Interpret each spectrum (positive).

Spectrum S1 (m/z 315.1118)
trace at m/z 301.181 / 297.103 [C20H13N2O+ (H2O lost)] / 287.279 / 223.064 [C14H9NO2+•] / 144.915 / 117.084 / 93.132 / 83.086 / 53.073.
minor at m/z 238.074 [C14H10N2O2+•] / 237.066 [C14H9N2O2+ (C6H6 lost)] / 105.033 [C7H5O+].
dominant at m/z 315.112 [C20H15N2O2+ (precursor)].
What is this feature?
C20H15N2O2+; most likely C20H14N2O2 as [M+H]+. No structure assigned. Class: Anthracenes. Confidence 0.95. Observed at 394 s.
Chance of each structure for C20H14N2O2 [M+H]+: 0.48 1-amino-4-anilinoanthracene-9,10-dione, Nc1ccc(Nc2ccccc2)c2c1C(=O)c1ccccc1C2=O | 0.52 none of these

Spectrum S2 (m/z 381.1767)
minor at m/z 272.734 / 231.162 / 156.138 [C9H18NO+] / 138.029 [C5H4N3O2+] / 105.886 / 93.942.
major at m/z 381.178 [C17H25N4O6+ (precursor)] / 293.088 [C12H13N4O5+ (C5H12O lost)] / 180.041 [C7H6N3O3+] / 157.061 [C6H9N2O3+] / 155.046 [C6H7N2O3+] / 137.035 [C6H5N2O2+].
dominant at m/z 363.167 [C17H23N4O5+ (H2O lost)].
Identity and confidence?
C17H25N4O6+; most likely C17H24N4O6 as [M+H]+. No structure assigned. Confidence 0.95. Observed at 220 s.

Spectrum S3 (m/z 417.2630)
minor at m/z 353.248 [C24H33O2+ (CH2O2 + H2O lost)] / 273.148 [C17H21O3+] / 241.121 [C16H17O2+] / 227.142 [C16H19O+] / 197.132 [C15H17+] / 151.075 [C9H11O2+] / 145.101 [C11H13+] / 123.080 [C8H11O+] / 95.086 [C7H11+] / 93.070 [C7H9+].
major at m/z 399.253 [C25H35O4+ (H2O lost)] / 363.231 [C25H31O2+ (3 H2O lost)] / 275.163 [C17H23O3+] / 255.139 [C17H19O2+] / 135.080 [C9H11O+] / 107.086 [C8H11+].
dominant at m/z 417.264 [C25H37O5+ (precursor)] / 381.241 [C25H33O3+ (2 H2O lost)].
What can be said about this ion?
Composition C25H37O5+; not identified further. Confidence 1.00. Observed at 250 s.

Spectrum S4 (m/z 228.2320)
minor at m/z 194.963 / 110.902 / 104.023 / 67.055 [C5H7+].
major at m/z 109.101 [C8H13+].
dominant at m/z 228.232 [C14H30NO+ (precursor)].
What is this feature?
Composition C14H30NO+; not identified further. Confidence 0.99. Observed at 403 s.

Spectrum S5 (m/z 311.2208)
minor at m/z 159.116 [C12H15+] / 153.091 [C9H13O2+] / 135.117 [C10H15+] / 131.085 [C10H11+] / 83.085 [C6H11+] / 79.054 [C6H7+] / 67.054 [C5H7+].
major at m/z 145.101 [C11H13+] / 133.101 [C10H13+] / 121.101 [C9H13+] / 109.101 [C8H13+] / 107.085 [C8H11+] / 105.070 [C8H9+] / 95.086 [C7H11+] / 93.070 [C7H9+].
dominant at m/z 293.210 [C18H29O3+ (H2O lost)] / 275.200 [C18H27O2+ (2 H2O lost)] / 81.070 [C6H9+].
Which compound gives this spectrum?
Composition C18H31O4+; not identified further. Class: Fatty Acyls. Confidence 1.00. Observed at 256 s.

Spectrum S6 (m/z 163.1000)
trace at m/z 161.077 / 147.091 / 123.068 / 122.084 [C7H10N2+•] / 105.033 [C5H3N3+•] / 52.921.
minor at m/z 136.087 [C7H10N3+ (HCN lost)] / 122.071 [C6H8N3+ (C2H3N lost)] / 121.076 [C7H9N2+ (CH2N2 lost)].
dominant at m/z 163.098 [C8H11N4+ (precursor)].
Best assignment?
Composition C8H11N4+; not identified further. Confidence 0.92. Observed at 702 s.

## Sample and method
Organism or sample type: Rattus
Mass spectrometer: Q Exactive
Preparation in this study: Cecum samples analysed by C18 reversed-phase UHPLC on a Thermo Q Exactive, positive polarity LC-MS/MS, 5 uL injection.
Material: cecum
Method: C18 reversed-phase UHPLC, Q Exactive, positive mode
Dataset: SEED - Rat Cecum
Tags: SEED, CMI, rat, cecum
MassIVE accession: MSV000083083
